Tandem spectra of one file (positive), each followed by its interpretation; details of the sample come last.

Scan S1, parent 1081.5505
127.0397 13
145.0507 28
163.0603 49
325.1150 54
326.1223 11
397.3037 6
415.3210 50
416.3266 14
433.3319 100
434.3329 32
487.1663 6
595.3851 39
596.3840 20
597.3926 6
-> The ion is C51H85O24+. Class: Steroids and steroid derivatives. Confidence 0.99. Elutes at 5.5 min.

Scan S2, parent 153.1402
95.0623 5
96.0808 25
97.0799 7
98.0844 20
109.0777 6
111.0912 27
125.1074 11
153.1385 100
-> The ion is C9H17N2+. Class: Azepanes. Confidence 1.00. Elutes at 12.1 min.

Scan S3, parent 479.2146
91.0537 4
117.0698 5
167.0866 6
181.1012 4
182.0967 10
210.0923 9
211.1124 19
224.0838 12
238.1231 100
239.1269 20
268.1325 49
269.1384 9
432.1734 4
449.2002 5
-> Ion C28H32ClN2O3+, likely [M+H]+ of C28H31ClN2O3; structure open. Class: Benzene and substituted derivatives. Confidence 0.99. Elutes at 4.4 min.

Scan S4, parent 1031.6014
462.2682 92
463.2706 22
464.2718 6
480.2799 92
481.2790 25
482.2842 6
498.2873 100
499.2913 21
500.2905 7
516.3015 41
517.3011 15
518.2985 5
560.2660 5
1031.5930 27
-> The ion is C52H91N2O14S2+. Class: Steroids and steroid derivatives. Confidence 0.94. Elutes at 4.5 min.
Structure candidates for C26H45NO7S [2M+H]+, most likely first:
taurohyocholic acid, CC(CCC(=O)NCCS(=O)(=O)O)C1CCC2C3C(O)C(O)C4CC(O)CCC4(C)C3CCC12C, p=0.30
Taurocholic acid, CC(CCC(=O)NCCS(=O)(=O)O)C1CCC2C3C(O)CC4CC(O)CCC4(C)C3CC(O)C12C, p=0.10
not listed, p=0.60

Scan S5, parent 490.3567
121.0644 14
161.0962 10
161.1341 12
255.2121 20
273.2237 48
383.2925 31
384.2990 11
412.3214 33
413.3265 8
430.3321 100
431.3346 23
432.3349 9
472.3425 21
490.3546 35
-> Ion C29H48NO5+, likely [M+H]+ of C29H47NO5; structure open. Class: Steroids and steroid derivatives. Confidence 0.93. Elutes at 3.7 min.
Structure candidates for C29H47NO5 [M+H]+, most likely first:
CC(=O)OC1CC(CO)CNC12OC1CC3C4CCC5CC(O)CCC5(C)C4CCC3(C)C1C2C (in silico), p=0.15
CC(=O)OC1CCC2(C)C(CCC3C2CCC2(C)C3CC3OC4(NCC(CO)CC4O)C(C)C32)C1 (in silico), p=0.03
not listed, p=0.82

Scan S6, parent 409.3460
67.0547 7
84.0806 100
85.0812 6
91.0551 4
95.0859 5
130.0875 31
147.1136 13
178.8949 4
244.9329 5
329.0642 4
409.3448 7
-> C24H44N2O3, seen as [M+H]+: FA 18:2 amide of lysine. (N-acyl amide). Elutes at 6.2 min.

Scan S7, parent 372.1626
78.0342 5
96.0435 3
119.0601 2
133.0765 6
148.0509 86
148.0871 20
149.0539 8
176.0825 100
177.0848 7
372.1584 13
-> Best structure, with high confidence: Trazodone, O=c1n(CCCN2CCN(c3cccc(Cl)c3)CC2)nc2ccccn12 (C19H22ClN5O, [M+H]+). Class: Diazinanes. Confidence 0.99. Elutes at 3.8 min.
Structure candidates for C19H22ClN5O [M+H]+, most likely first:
Trazodone, O=c1n(CCCN2CCN(c3cccc(Cl)c3)CC2)nc2ccccn12, p=0.99
not listed, p=0.01

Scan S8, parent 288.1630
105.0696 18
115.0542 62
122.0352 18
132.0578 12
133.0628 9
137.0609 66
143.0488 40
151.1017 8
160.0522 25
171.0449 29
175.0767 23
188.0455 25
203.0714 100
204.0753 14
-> The ion is C17H22NO3+. Class: Phenols. Confidence 1.00. Elutes at 5.0 min.

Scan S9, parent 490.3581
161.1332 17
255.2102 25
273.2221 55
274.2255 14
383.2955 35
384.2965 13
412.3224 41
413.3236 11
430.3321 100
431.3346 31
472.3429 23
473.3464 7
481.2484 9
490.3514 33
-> Ion C29H48NO5+, likely [M+H]+ of C29H47NO5; structure open. Class: Steroids and steroid derivatives. Confidence 0.94. Elutes at 4.6 min.
Structure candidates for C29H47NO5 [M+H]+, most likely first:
CC(=O)OC1CC(CO)CNC12OC1CC3C4CCC5CC(O)CCC5(C)C4CCC3(C)C1C2C (in silico), p=0.15
CC(=O)OC1CCC2(C)C(CCC3C2CCC2(C)C3CC3OC4(NCC(CO)CC4O)C(C)C32)C1 (in silico), p=0.03
not listed, p=0.82

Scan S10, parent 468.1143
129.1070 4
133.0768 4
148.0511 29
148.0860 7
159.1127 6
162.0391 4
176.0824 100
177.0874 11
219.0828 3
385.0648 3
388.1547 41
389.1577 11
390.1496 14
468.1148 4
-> Ion C19H23ClN5O5S+, likely [M+H]+ of C19H22ClN5O5S; structure open. Class: Diazinanes. Confidence 0.95. Elutes at 2.9 min.
Structure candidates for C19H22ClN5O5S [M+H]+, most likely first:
O=c1n(CCCN2CCN(c3ccc(OS(=O)(=O)O)c(Cl)c3)CC2)nc2ccccn12 (in silico), p=0.14
O=c1n(CCCN2CCN(c3ccc(Cl)c(OS(=O)(=O)O)c3)CC2)nc2ccccn12 (in silico), p=0.08
not listed, p=0.78

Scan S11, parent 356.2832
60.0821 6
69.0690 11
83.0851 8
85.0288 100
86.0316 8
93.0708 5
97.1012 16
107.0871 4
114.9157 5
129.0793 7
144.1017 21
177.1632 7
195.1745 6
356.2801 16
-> Ion C20H38NO4+, likely [M+H]+ of C20H37NO4; structure open. Class: Fatty Acyls. Confidence 0.91. Elutes at 5.5 min.

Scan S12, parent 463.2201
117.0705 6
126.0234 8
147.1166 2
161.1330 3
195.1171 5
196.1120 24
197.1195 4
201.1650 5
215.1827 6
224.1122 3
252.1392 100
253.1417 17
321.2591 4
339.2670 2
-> Best structure, with high confidence: desmethyl loperamide, CNC(=O)C(CCN1CCC(O)(c2ccc(Cl)cc2)CC1)(c1ccccc1)c1ccccc1 (C28H31ClN2O2, [M+H]+). Class: Benzene and substituted derivatives. Confidence 0.95. Elutes at 4.9 min.
Structure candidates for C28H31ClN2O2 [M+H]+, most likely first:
desmethyl loperamide, CNC(=O)C(CCN1CCC(O)(c2ccc(Cl)cc2)CC1)(c1ccccc1)c1ccccc1, p=0.95
not listed, p=0.05

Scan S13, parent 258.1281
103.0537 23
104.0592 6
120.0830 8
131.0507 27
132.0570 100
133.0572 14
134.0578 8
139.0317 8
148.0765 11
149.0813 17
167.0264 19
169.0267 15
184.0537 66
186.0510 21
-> Ion C13H21ClNO2+, likely [M+H]+ of C13H20ClNO2; structure open. Class: Benzene and substituted derivatives. Confidence 0.98. Elutes at 2.8 min.
Structure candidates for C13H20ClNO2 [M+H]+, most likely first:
CC(NC(C)(C)C)C(O)c1ccc(O)c(Cl)c1, p=0.21
not listed, p=0.79

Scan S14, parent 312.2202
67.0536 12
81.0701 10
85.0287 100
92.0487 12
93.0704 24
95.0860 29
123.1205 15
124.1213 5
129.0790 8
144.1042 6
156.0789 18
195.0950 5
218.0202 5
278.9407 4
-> The ion is C17H30NO4+. Confidence 0.96. Elutes at 4.0 min.

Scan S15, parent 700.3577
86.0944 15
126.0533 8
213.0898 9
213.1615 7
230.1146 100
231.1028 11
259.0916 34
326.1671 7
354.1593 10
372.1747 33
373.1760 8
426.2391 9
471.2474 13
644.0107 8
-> Ion C30H50N7O12+, likely [M+H]+ of C30H49N7O12; structure open. Class: Carboxylic acids and derivatives. Confidence 0.94. Elutes at 2.8 min.
Structure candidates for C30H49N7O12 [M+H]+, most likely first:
CCC(C)C(NC(=O)C(CCC(=O)O)NC(=O)C(N)CCC(=O)O)C(=O)NC(C(=O)N1CCCC1C(=O)NC(CC(N)=O)C(=O)O)C(C)C, p=0.49
not listed, p=0.51

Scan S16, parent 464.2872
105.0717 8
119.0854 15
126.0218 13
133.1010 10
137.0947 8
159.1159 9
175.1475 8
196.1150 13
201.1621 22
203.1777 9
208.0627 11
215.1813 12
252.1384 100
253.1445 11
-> The ion is C26H42NO4S+. Confidence 0.93. Elutes at 4.9 min.

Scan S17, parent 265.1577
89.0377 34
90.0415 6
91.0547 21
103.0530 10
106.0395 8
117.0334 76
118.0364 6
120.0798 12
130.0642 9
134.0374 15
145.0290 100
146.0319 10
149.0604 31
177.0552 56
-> Best structure, with high confidence: Feruloylputrescine, COc1cc(C=CC(=O)NCCCCN)ccc1O (C14H20N2O3, [M+H]+). Class: Cinnamic acids and derivatives. Confidence 0.93. Elutes at 2.2 min.
Structure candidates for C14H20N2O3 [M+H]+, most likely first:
Feruloylputrescine, COc1cc(C=CC(=O)NCCCCN)ccc1O, p=0.93
not listed, p=0.07

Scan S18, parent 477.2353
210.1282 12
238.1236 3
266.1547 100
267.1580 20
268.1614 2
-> Best structure, with high confidence: Loperamide, CN(C)C(=O)C(CCN1CCC(O)(c2ccc(Cl)cc2)CC1)(c1ccccc1)c1ccccc1 (C29H33ClN2O2, [M+H]+). Class: Benzene and substituted derivatives. Confidence 1.00. Elutes at 5.2 min.
Structure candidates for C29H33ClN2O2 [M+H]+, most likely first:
Loperamide, CN(C)C(=O)C(CCN1CCC(O)(c2ccc(Cl)cc2)CC1)(c1ccccc1)c1ccccc1, p=1.00
not listed, p=0.00

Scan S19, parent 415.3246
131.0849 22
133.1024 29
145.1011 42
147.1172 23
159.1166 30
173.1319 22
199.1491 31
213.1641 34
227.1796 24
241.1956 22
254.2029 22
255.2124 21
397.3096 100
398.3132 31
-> The ion is C27H43O3+. Class: Steroids and steroid derivatives. Confidence 1.00. Elutes at 6.1 min.

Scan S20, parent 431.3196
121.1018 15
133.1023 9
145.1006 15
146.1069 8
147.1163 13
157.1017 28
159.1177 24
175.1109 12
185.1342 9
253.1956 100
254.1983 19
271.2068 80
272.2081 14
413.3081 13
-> Ion C27H43O4+, likely [M+H]+ of C27H42O4; structure open. Class: Steroids and steroid derivatives. Confidence 0.96. Elutes at 6.7 min.

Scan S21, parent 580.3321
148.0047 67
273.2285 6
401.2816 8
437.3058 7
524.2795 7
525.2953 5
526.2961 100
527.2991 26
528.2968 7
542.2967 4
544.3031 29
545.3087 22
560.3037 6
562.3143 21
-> Ion C29H51NNaO7S+, likely [M+Na]+ of C29H51NO7S; structure open. Class: Steroids and steroid derivatives. Confidence 0.96. Elutes at 5.1 min.
Structure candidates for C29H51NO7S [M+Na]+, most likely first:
CC(CCCC(C)C1CCC2C3C(O)CC4CC(O)CCC4(C)C3CC(O)C12C)C(=O)NCCS(=O)(=O)O, p=0.30
not listed, p=0.70

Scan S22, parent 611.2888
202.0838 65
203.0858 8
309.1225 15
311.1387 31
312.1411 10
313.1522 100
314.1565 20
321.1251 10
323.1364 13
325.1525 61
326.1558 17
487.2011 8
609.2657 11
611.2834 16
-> Ion C33H40N4NaO6+, likely [M+Na]+ of C33H40N4O6; structure open. Class: Tetrapyrroles and derivatives. Confidence 0.97. Elutes at 6.9 min.
Structure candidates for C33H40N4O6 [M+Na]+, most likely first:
C=CC1=C(C)C(Cc2[nH]c(Cc3[nH]c(CC4NC(=O)C(C)=C4C=C)c(C)c3CCC(=O)O)c(CCC(=O)O)c2C)NC1=O, p=0.28
not listed, p=0.72

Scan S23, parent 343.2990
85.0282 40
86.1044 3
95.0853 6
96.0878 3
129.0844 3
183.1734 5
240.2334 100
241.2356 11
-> Lauramidopropyl betaine, CCCCCCCCCCCC(=O)NCCC[N+](C)(C)CC(=O)[O-] or a close isomer (C19H39N2O3, [M]+). Class: Carboxylic acids and derivatives. Confidence 0.97. Elutes at 5.2 min.
Structure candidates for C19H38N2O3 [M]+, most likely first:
Lauramidopropyl betaine, CCCCCCCCCCCC(=O)NCCC[N+](C)(C)CC(=O)[O-], p=0.97
not listed, p=0.03

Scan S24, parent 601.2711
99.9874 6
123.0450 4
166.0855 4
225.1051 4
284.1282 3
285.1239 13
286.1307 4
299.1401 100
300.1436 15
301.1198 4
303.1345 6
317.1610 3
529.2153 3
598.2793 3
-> Ion C33H37N4O7+, likely [M+H]+ of C33H36N4O7; structure open. Class: Tetrapyrroles and derivatives. Confidence 0.92. Elutes at 5.1 min.

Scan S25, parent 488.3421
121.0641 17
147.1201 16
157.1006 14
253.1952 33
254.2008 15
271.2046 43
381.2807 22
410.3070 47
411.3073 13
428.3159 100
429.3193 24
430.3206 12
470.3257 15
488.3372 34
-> Ion C29H46NO5+, likely [M+H]+ of C29H45NO5; structure open. Class: Steroids and steroid derivatives. Confidence 0.91. Elutes at 4.6 min.

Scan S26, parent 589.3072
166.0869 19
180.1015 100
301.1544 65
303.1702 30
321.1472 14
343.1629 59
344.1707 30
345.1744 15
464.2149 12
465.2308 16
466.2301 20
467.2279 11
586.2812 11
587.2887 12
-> Ion C33H41N4O6+, likely [M+H]+ of C33H40N4O6; structure open. Class: Tetrapyrroles and derivatives. Confidence 0.92. Elutes at 5.3 min.
Structure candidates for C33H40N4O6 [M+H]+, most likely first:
C=CC1=C(C)C(Cc2[nH]c(Cc3[nH]c(CC4NC(=O)C(C)=C4C=C)c(C)c3CCC(=O)O)c(CCC(=O)O)c2C)NC1=O, p=0.40
C=CC1=C(C)C(Cc2[nH]c(Cc3[nH]c(CC4NC(=O)C(C=C)=C4C)c(C)c3CCC(=O)O)c(CCC(=O)O)c2C)NC1=O (in silico), p=0.03
not listed, p=0.57

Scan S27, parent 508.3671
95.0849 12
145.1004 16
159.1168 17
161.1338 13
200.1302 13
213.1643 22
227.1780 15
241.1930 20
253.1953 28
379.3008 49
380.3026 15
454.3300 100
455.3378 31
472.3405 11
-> The ion is C29H50NO6+. Class: Steroids and steroid derivatives. Confidence 1.00. Elutes at 5.6 min.

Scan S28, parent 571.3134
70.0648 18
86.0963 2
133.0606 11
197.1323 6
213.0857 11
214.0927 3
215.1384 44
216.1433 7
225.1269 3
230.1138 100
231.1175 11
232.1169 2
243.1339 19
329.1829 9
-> Ion C25H43N6O9+, likely [M+H]+ of C25H42N6O9; structure open. Class: Polypeptides. Confidence 0.98. Elutes at 2.6 min.
Structure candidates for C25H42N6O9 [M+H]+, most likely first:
CCC(C)C(NC(=O)C(N)CCC(=O)O)C(=O)NC(C(=O)N1CCCC1C(=O)NC(CC(N)=O)C(=O)O)C(C)C, p=0.49
not listed, p=0.51

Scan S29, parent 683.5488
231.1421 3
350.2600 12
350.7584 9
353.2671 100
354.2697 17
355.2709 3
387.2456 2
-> The ion is C38H76NaO8+. Confidence 0.99. Elutes at 7.9 min.

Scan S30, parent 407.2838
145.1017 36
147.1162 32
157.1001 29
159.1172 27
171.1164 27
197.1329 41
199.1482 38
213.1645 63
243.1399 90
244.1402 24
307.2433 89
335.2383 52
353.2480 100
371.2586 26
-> The ion is C24H39O5+. Class: Steroids and steroid derivatives. May be an in-source fragment. Confidence 1.00. Elutes at 4.9 min.

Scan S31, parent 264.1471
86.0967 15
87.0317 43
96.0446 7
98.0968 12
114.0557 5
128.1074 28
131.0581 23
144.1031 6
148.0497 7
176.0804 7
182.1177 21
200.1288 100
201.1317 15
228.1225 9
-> Ion C11H22NO6+, likely [M+H]+ of C11H21NO6; structure open. Class: Carboxylic acids and derivatives. Confidence 0.96. Elutes at 0.4 min.
Structure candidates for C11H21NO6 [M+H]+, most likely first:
CC(C)CC(NCC(=O)C(O)C(O)CO)C(=O)O, p=0.19
CC(C)CC(NCC1(O)OCC(O)C1O)C(=O)O (in silico), p=0.16
not listed, p=0.65

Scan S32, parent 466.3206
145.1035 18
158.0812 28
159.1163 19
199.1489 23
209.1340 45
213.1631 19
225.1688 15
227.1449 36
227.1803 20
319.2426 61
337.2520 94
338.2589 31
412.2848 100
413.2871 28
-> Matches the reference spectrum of glycocholic acid. Formula C26H43NO6, ion [M+H]+, structure CC(CCC(=O)NCC(=O)O)C1CCC2C3C(O)CC4CC(O)CCC4(C)C3CC(O)C12C. Compound class: Steroids and steroid derivatives. Elutes at 4.8 min.

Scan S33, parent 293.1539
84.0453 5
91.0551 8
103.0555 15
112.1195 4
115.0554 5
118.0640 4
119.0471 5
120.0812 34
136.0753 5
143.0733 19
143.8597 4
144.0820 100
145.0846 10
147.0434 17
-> No confident match or formula. Elutes at 1.7 min.

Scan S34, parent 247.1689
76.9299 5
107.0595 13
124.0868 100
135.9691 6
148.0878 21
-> The ion is C12H19N6+. Confidence 1.00. Elutes at 10.8 min.

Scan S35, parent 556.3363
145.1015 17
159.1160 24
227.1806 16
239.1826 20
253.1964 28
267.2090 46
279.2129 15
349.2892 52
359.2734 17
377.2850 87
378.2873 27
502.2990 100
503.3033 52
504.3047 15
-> Ion C29H50NO7S+, likely [M+H]+ of C29H49NO7S; structure open. Class: Steroids and steroid derivatives. Confidence 0.73. Elutes at 5.0 min.
Structure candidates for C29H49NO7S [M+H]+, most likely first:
CC(=CCCC(C)C1CCC2C3C(O)CC4CC(O)CCC4(C)C3CC(O)C12C)C(=O)NCCS(=O)(=O)O (in silico), p=0.12
not listed, p=0.88

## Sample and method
Organism: Homo sapiens
Acquired on: maXis
Preparation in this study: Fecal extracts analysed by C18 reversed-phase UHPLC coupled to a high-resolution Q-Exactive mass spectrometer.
Clinical group: Crohn's disease
Material: feces
Project: IBD Severity Part 2 Human Samples
